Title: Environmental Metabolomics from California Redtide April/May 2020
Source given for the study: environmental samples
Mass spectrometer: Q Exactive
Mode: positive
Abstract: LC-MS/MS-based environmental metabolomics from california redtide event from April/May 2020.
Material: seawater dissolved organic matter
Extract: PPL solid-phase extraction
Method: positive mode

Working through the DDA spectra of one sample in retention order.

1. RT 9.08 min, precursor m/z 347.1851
157.1012 : 100 (C12H13+); 283.1692 : 62 (C19H23O2+ (CH2O2 + H2O lost)); 173.1325 : 55 (C13H17+); 129.0548 : 47 (C6H9O3+); 101.0601 : 44 (C5H9O2+); 209.0807 : 39 (C11H13O4+); 347.1833 : 30 (precursor); 301.1797 : 28 (C19H25O3+ (CH2O2 lost)); 133.1013 : 23; 181.0862 : 22 (C10H13O3+); 311.1644 : 20 (C20H23O3+ (2 H2O lost)); 269.1536 : 19 (C18H21O2+ (C2H6O3 lost)); 175.1118 : 16 (C12H15O+); 223.1483 : 16 (C17H19+); 293.1534 : 13 (C20H21O2+ (3 H2O lost)); 191.0703 : 11 (C11H11O3+); 135.0806 : 11 (C9H11O+); 329.1744 : 11 (C20H25O4+ (H2O lost)); 149.0598 : 11 (C9H9O2+); 119.0858 : 10 (C9H11+); 199.1118 : 10 (C14H15O+); 185.0961 : 10 (C13H13O+); 171.1169 : 10 (C13H15+); 93.0704 : 10 (C7H9+); 145.1011 : 9 (C11H13+); 95.0860 : 9 (C7H11+); 109.0652 : 9 (C7H9O+); 109.1015 : 9 (C8H13+); 107.0859 : 9 (C8H11+); 203.1067 : 9 (C13H15O2+); 81.0705 : 8 (C6H9+); 159.1170 : 8 (C12H15+); 121.1014 : 8; 131.0857 : 8 (C10H11+); 163.0753 : 8 (C10H11O2+); 173.0965 : 8 (C12H13O+)
Ion formula C20H27O5+; adduct and structure open.

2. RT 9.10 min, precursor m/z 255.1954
237.1847 : 100 (C15H25O2+ (H2O lost)); 109.1015 : 77 (C8H13+); 191.1793 : 70 (C14H23+ (CH2O2 + H2O lost)); 121.1013 : 53; 219.1742 : 53 (C15H23O+ (2 H2O lost)); 107.0859 : 50 (C8H11+); 95.0860 : 41 (C7H11+); 177.1637 : 37 (C13H21+ (C2H6O3 lost)); 135.1168 : 34 (C10H15+); 161.1324 : 30 (C12H17+ (C3H10O3 lost)); 177.1275 : 29 (C12H17O+ (C3H10O2 lost)); 137.0961 : 28 (C9H13O+); 179.1429 : 28 (C12H19O+ (C3H8O2 lost)); 113.0600 : 22 (C6H9O2+); 123.0806 : 20; 159.1168 : 20 (C12H15+ (C3H12O3 lost)); 151.1118 : 18 (C10H15O+); 175.1481 : 17 (C13H19+ (C2H8O3 lost)); 201.1637 : 16 (C15H21+ (3 H2O lost)); 119.0857 : 16 (C9H11+); 85.0653 : 14 (C5H9O+); 123.1170 : 14 (C9H15+); 205.1223 : 13; 111.0807 : 13 (C7H11O+); 81.0704 : 12 (C6H9+); 83.0861 : 12 (C6H11+); 163.1480 : 12 (C12H19+ (C3H8O3 lost)); 149.1324 : 11 (C11H17+); 181.0860 : 11; 133.1012 : 10; 163.1117 : 10; 125.0962 : 10 (C8H13O+); 113.0963 : 10 (C7H13O+); 93.0703 : 9 (C7H9+); 99.0808 : 9 (C6H11O+); 255.1956 : 8 (precursor)
Ion formula C15H27O3+; adduct and structure open.

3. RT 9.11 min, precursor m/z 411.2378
181.1223 : 100 (C11H17O2+); 163.1117 : 32 (C11H15O+); 125.0599 : 20 (C7H9O2+); 329.1747 : 11 (C20H25O4+ (C2H10O3 lost)); 361.2009 : 10 (C21H29O5+ (CH6O2 lost)); 149.0597 : 7 (C9H9O2+); 143.0703 : 7 (C7H11O3+); 347.1852 : 7 (C20H27O5+ (C2H8O2 lost)); 115.0757 : 5 (C6H11O2+); 273.1119 : 5; 311.1640 : 5 (C20H23O3+); 123.0806 : 5; 121.1014 : 5; 83.0497 : 4 (C5H7O+); 287.1640 : 4; 157.1011 : 4; 245.1171 : 4; 191.0702 : 4; 283.1687 : 3; 223.0961 : 3; 269.1535 : 3; 379.2118 : 3; 145.1011 : 3; 301.1789 : 3; 97.0653 : 3; 95.0497 : 3; 163.0756 : 3; 133.1014 : 3; 119.0858 : 2; 107.0860 : 2; 93.0704 : 2; 95.0860 : 2; 277.1427 : 2; 81.0704 : 2
Likely formula C22H34O7 ([M+H]+, ion C22H35O7+).

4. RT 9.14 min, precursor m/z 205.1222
205.1223 : 100 (precursor); 177.1274 : 97 (C12H17O+ (CO lost)); 159.1168 : 27 (C12H15+ (CH2O2 lost)); 149.1325 : 27 (C11H17+ (C2O2 lost)); 121.1014 : 18; 145.1012 : 17 (C11H13+ (C2H4O2 lost)); 187.1117 : 15 (C13H15O+ (H2O lost)); 163.1117 : 14 (C11H15O+ (C2H2O lost)); 107.0859 : 14 (C8H11+ (C5H6O2 lost)); 149.0962 : 11 (C10H13O+ (C3H4O lost)); 145.0648 : 10 (C10H9O+ (C3H8O lost)); 131.0856 : 10 (C10H11+ (C3H6O2 lost)); 119.0858 : 10 (C9H11+ (C4H6O2 lost)); 117.0701 : 9 (C9H9+ (C4H8O2 lost)); 135.0805 : 8 (C9H11O+ (C4H6O lost)); 105.0703 : 7 (C8H9+); 93.0704 : 7 (C7H9+); 135.1169 : 7 (C10H15+ (C3H2O2 lost)); 133.1012 : 7; 161.0960 : 6 (C11H13O+ (C2H4O lost)); 149.0233 : 6; 121.0651 : 5 (C8H9O+ (C5H8O lost)); 91.0547 : 5 (C7H7+); 161.1324 : 5 (C12H17+ (CO2 lost)); 123.0443 : 5 (C7H7O2+ (C6H10 lost)); 149.0598 : 5 (C9H9O2+ (C4H8 lost)); 163.0754 : 4 (C10H11O2+ (C3H6 lost)); 147.1168 : 4 (C11H15+ (C2H2O2 lost)); 109.0651 : 4; 131.0493 : 4; 123.0807 : 4; 173.0598 : 3; 187.1478 : 3; 159.0809 : 3; 83.0497 : 3; 172.0883 : 3
Ion formula C13H17O2+; adduct and structure open.

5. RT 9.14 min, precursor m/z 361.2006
329.1745 : 100 (C20H25O4+ (CH4O lost)); 361.1997 : 78 (precursor); 287.1638 : 45 (C18H23O3+ (C3H6O2 lost)); 269.1535 : 40 (C18H21O2+ (C3H8O3 lost)); 311.1638 : 31 (C20H23O3+ (CH6O2 lost)); 273.1121 : 23 (C16H17O4+ (C5H12O lost)); 157.1011 : 22 (C12H13+); 121.1014 : 20; 283.1689 : 17 (C19H23O2+ (C2H6O3 lost)); 231.1016 : 16 (C14H15O3+); 119.0857 : 15 (C9H11+); 107.0859 : 15 (C8H11+); 95.0859 : 15 (C7H11+); 145.1012 : 14 (C11H13+); 149.0596 : 14 (C9H9O2+); 109.1015 : 14 (C8H13+); 133.1012 : 13; 81.0705 : 13 (C6H9+); 191.0706 : 13 (C11H11O3+); 301.1796 : 13 (C19H25O3+ (C2H4O2 lost)); 93.0703 : 12 (C7H9+); 265.1587 : 12 (C19H21O+ (C2H8O4 lost)); 163.1118 : 12 (C11H15O+); 105.0703 : 11 (C8H9+); 123.0806 : 11; 115.0756 : 10 (C6H11O2+); 109.0651 : 10 (C7H9O+); 227.1066 : 10 (C15H15O2+); 131.0857 : 10 (C10H11+); 343.1899 : 9 (C21H27O4+ (H2O lost)); 293.1537 : 9 (C20H21O2+ (CH8O3 lost)); 163.0751 : 9 (C10H11O2+); 91.0547 : 9 (C7H7+); 121.0651 : 9 (C8H9O+); 97.0652 : 8 (C6H9O+); 161.0960 : 8 (C11H13O+)
Ion formula C21H29O5+; adduct and structure open.

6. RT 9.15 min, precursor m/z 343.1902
311.1638 : 100 (C20H23O3+ (CH4O lost)); 269.1537 : 99 (C18H21O2+ (C3H6O2 lost)); 343.1890 : 39 (precursor); 95.0860 : 22 (C7H11+); 265.1586 : 22 (C19H21O+ (C2H6O3 lost)); 145.1012 : 20 (C11H13+); 119.0858 : 19 (C9H11+); 121.1014 : 17; 109.1015 : 17 (C8H13+); 107.0859 : 17 (C8H11+); 293.1516 : 15; 93.0704 : 15 (C7H9+); 81.0713 : 14; 133.1012 : 14; 157.1010 : 13 (C12H13+); 123.0807 : 13; 105.0702 : 12 (C8H9+); 131.0856 : 11 (C10H11+); 223.1492 : 11 (C17H19+); 283.1689 : 11 (C19H23O2+ (C2H4O2 lost)); 97.0653 : 11 (C6H9O+); 109.0652 : 10 (C7H9O+); 135.0806 : 10 (C9H11O+); 95.0496 : 10 (C6H7O+); 243.1377 : 10 (C16H19O2+); 147.1167 : 10 (C11H15+); 137.0960 : 9 (C9H13O+); 111.0808 : 9 (C7H11O+); 159.1168 : 9 (C12H15+); 149.0598 : 9 (C9H9O2+); 135.1170 : 9 (C10H15+); 139.0756 : 9 (C8H11O2+); 123.1169 : 9 (C9H15+); 163.0754 : 8 (C10H11O2+); 121.0652 : 8 (C8H9O+); 115.0757 : 8 (C6H11O2+)
Ion formula C21H27O4+; adduct and structure open.

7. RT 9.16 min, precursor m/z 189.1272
189.1273 : 100 (precursor); 119.0857 : 13 (C9H11+ (C4H6O lost)); 171.1168 : 12 (C13H15+ (H2O lost)); 156.0934 : 11 (C12H12+•); 133.1012 : 10; 145.1012 : 8 (C11H13+ (C2H4O lost)); 174.1039 : 7 (C12H14O+•); 147.0804 : 7 (C10H11O+ (C3H6 lost)); 143.0856 : 7 (C11H11+ (C2H6O lost)); 147.1168 : 6 (C11H15+ (C2H2O lost)); 161.1325 : 6 (C12H17+ (CO lost)); 105.0702 : 6 (C8H9+ (C5H8O lost)); 161.0961 : 4 (C11H13O+ (C2H4 lost)); 159.1169 : 4 (C12H15+ (CH2O lost)); 131.0855 : 4 (C10H11+ (C3H6O lost)); 107.0858 : 3 (C8H11+ (C5H6O lost)); 91.0547 : 3 (C7H7+ (C6H10O lost)); 129.0700 : 3 (C10H9+ (C3H8O lost)); 133.0648 : 2 (C9H9O+ (C4H8 lost)); 93.0704 : 2 (C7H9+ (C6H8O lost)); 81.0704 : 2 (C6H9+); 95.0859 : 2 (C7H11+ (C6H6O lost)); 128.0622 : 2 (C10H8+•); 117.0701 : 2 (C9H9+ (C4H8O lost)); 119.0495 : 2 (C8H7O+ (C5H10 lost)); 146.0597 : 2; 159.0806 : 2 (C11H11O+ (C2H6 lost)); 97.0653 : 2 (C6H9O+ (C7H8 lost)); 79.0548 : 1 (C6H7+); 155.0648 : 1; 95.0497 : 1 (C6H7O+ (C7H10 lost)); 83.0498 : 1 (C5H7O+); 160.0881 : 1 (C11H12O+•); 97.1016 : 1 (C7H13+ (C6H4O lost)); 141.0700 : 1 (C11H9+ (C2H8O lost)); 135.0806 : 1 (C9H11O+ (C4H6 lost))
Ion formula C13H17O+; adduct and structure open.

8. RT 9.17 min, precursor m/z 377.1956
303.1586 : 100 (C18H23O4+ (C3H6O2 lost)); 345.1687 : 84; 267.1378 : 30 (C18H19O2+); 377.1929 : 23 (precursor); 261.1485 : 19 (C16H21O3+); 285.1483 : 19 (C18H21O3+ (C3H8O3 lost)); 133.1012 : 17; 309.1483 : 17 (C20H21O3+ (CH8O3 lost)); 229.0859 : 17 (C14H13O3+); 191.0709 : 16 (C11H11O3+); 303.1167 : 16; 149.0597 : 15 (C9H9O2+); 115.0756 : 15 (C6H11O2+); 245.1166 : 14 (C15H17O3+); 287.1274 : 13 (C17H19O4+ (C4H10O2 lost)); 143.0709 : 13 (C7H11O3+); 281.1531 : 12 (C19H21O2+ (C2H8O4 lost)); 83.0861 : 12 (C6H11+); 345.1255 : 12; 243.1382 : 10 (C16H19O2+); 107.0858 : 10 (C8H11+); 341.1747 : 9 (C21H25O4+ (2 H2O lost)); 131.0856 : 9 (C10H11+); 257.1531 : 8 (C17H21O2+); 299.1638 : 8 (C19H23O3+ (C2H6O3 lost)); 177.0547 : 8 (C10H9O3+); 327.1584 : 7; 239.1429 : 7 (C17H19O+); 263.1436 : 7 (C19H19O+); 159.1169 : 7 (C12H15+); 227.1066 : 7 (C15H15O2+); 221.1327 : 7; 119.0857 : 7 (C9H11+); 163.0753 : 7 (C10H11O2+); 189.0549 : 7 (C11H9O3+); 123.0443 : 6 (C7H7O2+)
Likely formula C21H28O6 ([M+H]+, ion C21H29O6+).

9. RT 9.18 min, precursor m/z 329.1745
311.1640 : 100 (C20H23O3+ (H2O lost)); 98.9846 : 81; 269.1535 : 71 (C18H21O2+ (C2H4O2 lost)); 329.1732 : 36 (precursor); 283.1691 : 29 (C19H23O2+ (CH2O2 lost)); 293.1542 : 23 (C20H21O2+ (2 H2O lost)); 109.1015 : 18 (C8H13+); 265.1591 : 17 (C19H21O+ (CH2O2 + H2O lost)); 95.0860 : 17 (C7H11+); 157.1011 : 15 (C12H13+); 119.0858 : 14 (C9H11+); 149.0598 : 14 (C9H9O2+); 123.0807 : 14; 121.1014 : 14; 133.1013 : 13; 107.0859 : 13 (C8H11+); 191.0702 : 12 (C11H11O3+); 223.1487 : 11 (C17H19+); 81.0705 : 11 (C6H9+); 159.1183 : 11; 93.0704 : 11 (C7H9+); 145.1011 : 10 (C11H13+); 243.1379 : 10 (C16H19O2+ (C4H6O2 lost)); 237.1652 : 10; 173.1325 : 9 (C13H17+); 158.1177 : 9; 183.1167 : 8 (C14H15+); 135.1168 : 8 (C10H15+); 163.0754 : 8 (C10H11O2+); 135.0806 : 8 (C9H11O+); 109.0651 : 7 (C7H9O+); 174.9921 : 7; 105.0702 : 7 (C8H9+); 97.0653 : 7 (C6H9O+); 123.1169 : 7 (C9H15+); 137.0961 : 7 (C9H13O+)
Ion formula C20H25O4+; adduct and structure open. May be an in-source fragment of 5.

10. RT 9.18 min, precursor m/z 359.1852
229.0859 : 100 (C14H13O3+); 285.1483 : 58 (C18H21O3+ (C3H6O2 lost)); 359.1844 : 44 (precursor); 243.1015 : 44 (C15H15O3+); 327.1588 : 44 (C20H23O4+ (CH4O lost)); 189.0547 : 34 (C11H9O3+); 267.1380 : 28 (C18H19O2+ (C3H8O3 lost)); 271.0965 : 24 (C16H15O4+ (C5H12O lost)); 299.1643 : 23 (C19H23O3+ (C2H4O2 lost)); 281.1536 : 19 (C19H21O2+ (C2H6O3 lost)); 303.1227 : 17 (C17H19O5+ (C4H8 lost)); 226.2165 : 16; 215.1066 : 16 (C14H15O2+); 123.0443 : 16 (C7H7O2+); 309.1480 : 15 (C20H21O3+ (CH6O2 lost)); 149.0597 : 14 (C9H9O2+); 95.0861 : 14 (C7H11+); 121.1013 : 13; 225.0913 : 12 (C15H13O2+); 109.1016 : 12 (C8H13+); 161.0598 : 12 (C10H9O2+); 107.0859 : 12 (C8H11+); 95.0496 : 12 (C6H7O+); 201.0911 : 11 (C13H13O2+); 119.0857 : 11 (C9H11+); 253.0859 : 11; 242.2386 : 10; 161.0960 : 10 (C11H13O+); 187.1118 : 10 (C13H15O+); 105.0702 : 10 (C8H9+); 145.1011 : 10 (C11H13+); 93.0704 : 10 (C7H9+); 115.0757 : 10 (C6H11O2+); 173.0960 : 10 (C12H13O+); 239.1431 : 10 (C17H19O+); 133.1013 : 9
Ion formula C21H27O5+; adduct and structure open.

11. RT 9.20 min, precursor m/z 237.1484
205.1222 : 100 (C13H17O2+ (CH4O lost)); 177.1273 : 47 (C12H17O+ (C2H4O2 lost)); 159.1168 : 11 (C12H15+ (C2H6O3 lost)); 149.1324 : 8 (C11H17+ (C3H4O3 lost)); 121.1013 : 7; 237.1479 : 6 (precursor); 195.1015 : 6 (C11H15O3+ (C3H6 lost)); 107.0858 : 6 (C8H11+); 163.1116 : 6 (C11H15O+ (C3H6O2 lost)); 161.1324 : 5 (C12H17+ (C2H4O3 lost)); 187.1116 : 4 (C13H15O+ (CH6O2 lost)); 135.1168 : 4 (C10H15+); 109.1015 : 3; 119.0857 : 3; 133.1012 : 3; 137.0960 : 3; 95.0859 : 3; 149.0961 : 3; 191.1065 : 3; 145.1011 : 3; 219.1738 : 3; 135.0804 : 3; 93.0703 : 3; 123.0805 : 2; 161.0960 : 2; 179.1429 : 2; 151.1116 : 2; 123.0442 : 2; 163.0753 : 2; 105.0702 : 2
Ion formula C14H21O3+; adduct and structure open.

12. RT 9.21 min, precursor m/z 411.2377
181.1223 : 100 (C11H17O2+); 163.1117 : 29 (C11H15O+); 125.0599 : 18 (C7H9O2+); 361.2008 : 11 (C21H29O5+ (CH6O2 lost)); 329.1746 : 10 (C20H25O4+ (C2H10O3 lost)); 143.0703 : 6 (C7H11O3+); 347.1848 : 6 (C20H27O5+ (C2H8O2 lost)); 149.0598 : 6 (C9H9O2+); 123.0806 : 6; 115.0756 : 5 (C6H11O2+); 121.1014 : 4; 311.1639 : 4 (C20H23O3+); 273.1119 : 4; 287.1641 : 4; 83.0497 : 4; 283.1688 : 3; 191.0704 : 3; 157.1010 : 3; 97.0652 : 3; 379.2113 : 3; 223.0959 : 3; 245.1171 : 3; 301.1793 : 3; 269.1536 : 3; 145.1012 : 3; 107.0859 : 2; 95.0496 : 2; 163.0754 : 2; 133.1013 : 2; 95.0860 : 2; 93.0704 : 2
Likely formula C22H34O7 ([M+H]+, ion C22H35O7+).

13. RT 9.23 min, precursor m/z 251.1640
251.1640 : 100 (precursor); 219.1379 : 91 (C14H19O2+ (CH4O lost)); 191.1430 : 71 (C13H19O+ (C2H4O2 lost)); 173.1325 : 56 (C13H17+ (C2H6O3 lost)); 177.1274 : 51 (C12H17O+ (C3H6O2 lost)); 135.0805 : 50 (C9H11O+); 107.0859 : 38 (C8H11+); 159.1168 : 38 (C12H15+ (C3H8O3 lost)); 191.1067 : 32 (C12H15O2+ (C3H8O lost)); 109.1015 : 26 (C8H13+); 131.0856 : 25 (C10H11+); 233.1535 : 25 (C15H21O2+ (H2O lost)); 145.1012 : 24 (C11H13+); 149.0961 : 24 (C10H13O+); 121.1014 : 23; 163.1118 : 21 (C11H15O+ (C4H8O2 lost)); 201.1274 : 20 (C14H17O+ (CH6O2 lost)); 95.0860 : 20 (C7H11+); 93.0704 : 20 (C7H9+); 123.0806 : 19; 177.0913 : 19 (C11H13O2+ (C4H10O lost)); 135.1169 : 18 (C10H15+); 163.1480 : 17 (C12H19+ (C3H4O3 lost)); 133.1013 : 17; 149.1325 : 17 (C11H17+); 119.0857 : 16 (C9H11+); 81.0705 : 14 (C6H9+); 175.1119 : 14 (C12H15O+ (C3H8O2 lost)); 137.0961 : 14 (C9H13O+); 147.1168 : 13 (C11H15+); 109.0651 : 13 (C7H9O+); 95.0496 : 13 (C6H7O+); 219.1052 : 12; 105.0702 : 12 (C8H9+); 202.1306 : 12; 98.9846 : 11
Likely formula C15H22O3 ([M+H]+, ion C15H23O3+).

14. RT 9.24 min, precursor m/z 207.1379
207.1380 : 100 (precursor); 109.0651 : 85 (C7H9O+ (C6H10O lost)); 85.0290 : 52 (C4H5O2+); 119.0857 : 49 (C9H11+ (C4H8O2 lost)); 147.1168 : 44 (C11H15+ (C2H4O2 lost)); 123.1170 : 38 (C9H15+ (C4H4O2 lost)); 105.0702 : 35 (C8H9+); 161.1325 : 35 (C12H17+ (CH2O2 lost)); 133.1013 : 31; 147.0805 : 31 (C10H11O+ (C3H8O lost)); 109.1015 : 30 (C8H13+ (C5H6O2 lost)); 149.0962 : 29 (C10H13O+ (C3H6O lost)); 151.0754 : 28 (C9H11O2+ (C4H8 lost)); 189.1274 : 28 (C13H17O+ (H2O lost)); 123.0806 : 27; 189.0910 : 25; 121.1014 : 23; 175.1117 : 21 (C12H15O+ (CH4O lost)); 107.0859 : 20 (C8H11+); 95.0860 : 19 (C7H11+); 91.0547 : 17 (C7H7+); 133.0649 : 16 (C9H9O+ (C4H10O lost)); 179.1431 : 15 (C12H19O+ (CO lost)); 81.0705 : 15 (C6H9+); 171.1169 : 15 (C13H15+ (2 H2O lost)); 163.1117 : 13 (C11H15O+ (C2H4O lost)); 165.1275 : 13 (C11H17O+ (C2H2O lost)); 93.0704 : 13 (C7H9+); 161.0960 : 13 (C11H13O+ (C2H6O lost)); 137.0961 : 12 (C9H13O+ (C4H6O lost)); 147.0442 : 10; 149.1325 : 10 (C11H17+ (C2H2O2 lost)); 137.0598 : 10 (C8H9O2+ (C5H10 lost)); 121.0651 : 9 (C8H9O+ (C5H10O lost)); 189.1636 : 9; 79.0549 : 8 (C6H7+)
Ion formula C13H19O2+; adduct and structure open.

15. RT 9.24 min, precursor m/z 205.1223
205.1223 : 100 (precursor); 177.1274 : 25 (C12H17O+ (CO lost)); 159.1169 : 13 (C12H15+ (CH2O2 lost)); 145.1012 : 13 (C11H13+ (C2H4O2 lost)); 145.0649 : 9 (C10H9O+ (C3H8O lost)); 163.1118 : 8 (C11H15O+ (C2H2O lost)); 131.0857 : 8 (C10H11+ (C3H6O2 lost)); 187.1118 : 7 (C13H15O+ (H2O lost)); 149.1325 : 7 (C11H17+ (C2O2 lost)); 121.1015 : 7; 117.0702 : 6 (C9H9+ (C4H8O2 lost)); 107.0859 : 6 (C8H11+ (C5H6O2 lost)); 119.0857 : 6 (C9H11+ (C4H6O2 lost)); 149.0598 : 5 (C9H9O2+ (C4H8 lost)); 105.0702 : 5 (C8H9+); 149.0962 : 4 (C10H13O+ (C3H4O lost)); 93.0704 : 4 (C7H9+); 135.0806 : 4 (C9H11O+ (C4H6O lost)); 91.0547 : 4 (C7H7+); 109.0653 : 4 (C7H9O+ (C6H8O lost)); 173.0597 : 3; 121.0650 : 3 (C8H9O+ (C5H8O lost)); 131.0493 : 3 (C9H7O+ (C4H10O lost)); 135.1169 : 3 (C10H15+ (C3H2O2 lost)); 133.1013 : 3; 147.1169 : 3 (C11H15+ (C2H2O2 lost)); 149.0234 : 3; 123.0443 : 3 (C7H7O2+ (C6H10 lost)); 163.0752 : 3 (C10H11O2+ (C3H6 lost)); 81.0705 : 2 (C6H9+); 123.0806 : 2; 161.0957 : 2 (C11H13O+ (C2H4O lost)); 187.1480 : 2; 79.0548 : 2 (C6H7+); 147.0805 : 2 (C10H11O+ (C3H6O lost)); 95.0859 : 2 (C7H11+)
Ion formula C13H17O2+; adduct and structure open.

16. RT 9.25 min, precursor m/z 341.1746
267.1379 : 100 (C18H19O2+ (C3H6O2 lost)); 123.0442 : 81 (C7H7O2+); 95.0496 : 28 (C6H7O+); 281.1532 : 18 (C19H21O2+ (C2H4O2 lost)); 309.1475 : 16; 119.0857 : 10 (C9H11+); 221.1331 : 9 (C17H17+); 341.1747 : 9 (precursor); 239.1433 : 9 (C17H19O+); 109.1015 : 9 (C8H13+); 95.0860 : 8 (C7H11+); 263.1426 : 8 (C19H19O+ (C2H6O3 lost)); 145.1012 : 8 (C11H13+); 123.0804 : 7; 107.0859 : 7 (C8H11+); 121.1013 : 7; 115.0756 : 7 (C6H11O2+); 157.1011 : 7 (C12H13+); 137.0961 : 6 (C9H13O+); 235.1490 : 6 (C18H19+); 81.0705 : 6 (C6H9+); 143.0856 : 5 (C11H11+); 287.2000 : 5; 197.0963 : 5 (C14H13O+); 109.0652 : 5 (C7H9O+); 267.0606 : 5; 225.0915 : 5 (C15H13O2+); 305.2109 : 5; 133.1012 : 5; 93.0704 : 5 (C7H9+); 143.0703 : 5 (C7H11O3+); 105.0703 : 5 (C8H9+); 149.1325 : 4 (C11H17+); 131.0856 : 4 (C10H11+); 249.0490 : 4; 97.0652 : 4 (C6H9O+)
Ion formula C21H25O4+; adduct and structure open.

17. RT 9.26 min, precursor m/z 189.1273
189.1273 : 100 (precursor); 171.1168 : 23 (C13H15+ (H2O lost)); 119.0857 : 14 (C9H11+ (C4H6O lost)); 156.0934 : 13 (C12H12+•); 174.1039 : 13 (C12H14O+•); 147.1168 : 12 (C11H15+ (C2H2O lost)); 133.1012 : 10; 145.1012 : 10 (C11H13+ (C2H4O lost)); 147.0804 : 9 (C10H11O+ (C3H6 lost)); 105.0702 : 7 (C8H9+ (C5H8O lost)); 161.1324 : 6 (C12H17+ (CO lost)); 143.0856 : 6 (C11H11+ (C2H6O lost)); 159.1169 : 5 (C12H15+ (CH2O lost)); 131.0856 : 5 (C10H11+ (C3H6O lost)); 161.0960 : 5 (C11H13O+ (C2H4 lost)); 91.0548 : 4 (C7H7+ (C6H10O lost)); 107.0859 : 3 (C8H11+ (C5H6O lost)); 129.0699 : 2 (C10H9+ (C3H8O lost)); 159.0806 : 2 (C11H11O+ (C2H6 lost)); 133.0649 : 2 (C9H9O+ (C4H8 lost)); 117.0702 : 2 (C9H9+ (C4H8O lost)); 93.0704 : 2 (C7H9+ (C6H8O lost)); 95.0860 : 2 (C7H11+ (C6H6O lost)); 128.0622 : 2; 160.0884 : 2; 81.0705 : 1 (C6H9+); 121.1012 : 1; 119.0495 : 1 (C8H7O+ (C5H10 lost)); 83.0497 : 1 (C5H7O+); 141.0695 : 1 (C11H9+ (C2H8O lost)); 79.0548 : 1 (C6H7+); 95.0495 : 1 (C6H7O+ (C7H10 lost)); 130.0779 : 1; 135.0804 : 1 (C9H11O+ (C4H6 lost)); 97.0655 : 1; 109.0653 : 1
Ion formula C13H17O+; adduct and structure open. May be an in-source fragment of 14.

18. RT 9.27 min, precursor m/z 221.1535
221.1534 : 100 (precursor); 109.0651 : 96 (C7H9O+); 163.1116 : 85 (C11H15O+ (C3H6O lost)); 123.0806 : 76; 147.1167 : 70 (C11H15+ (C3H6O2 lost)); 121.1013 : 46; 189.1272 : 45 (C13H17O+ (CH4O lost)); 119.0857 : 41 (C9H11+); 171.1167 : 33 (C13H15+ (CH6O2 lost)); 137.0962 : 28 (C9H13O+ (C5H8O lost)); 105.0702 : 27 (C8H9+); 85.0653 : 26 (C5H9O+); 161.1324 : 26 (C12H17+ (C2H4O2 lost)); 145.1011 : 23 (C11H13+ (C3H8O2 lost)); 203.1430 : 23 (C14H19O+ (H2O lost)); 127.0754 : 23 (C7H11O2+ (C7H10 lost)); 147.0804 : 23 (C10H11O+ (C4H10O lost)); 124.0884 : 22; 131.0856 : 21 (C10H11+ (C4H10O2 lost)); 161.0959 : 20 (C11H13O+ (C3H8O lost)); 133.1012 : 19; 165.0910 : 18 (C10H13O2+ (C4H8 lost)); 156.0933 : 17 (C12H12+•); 111.0807 : 16 (C7H11O+); 107.0858 : 15 (C8H11+); 99.0808 : 15 (C6H11O+); 101.0601 : 13 (C5H9O2+); 110.0729 : 12; 138.1038 : 12; 151.1117 : 11 (C10H15O+ (C4H6O lost)); 149.0960 : 11 (C10H13O+ (C4H8O lost)); 91.0547 : 11 (C7H7+); 143.0855 : 10 (C11H11+ (C3H10O2 lost)); 93.0703 : 10 (C7H9+); 95.0860 : 9 (C7H11+); 125.0961 : 9 (C8H13O+ (C6H8O lost))
Ion formula C14H21O2+; adduct and structure open.
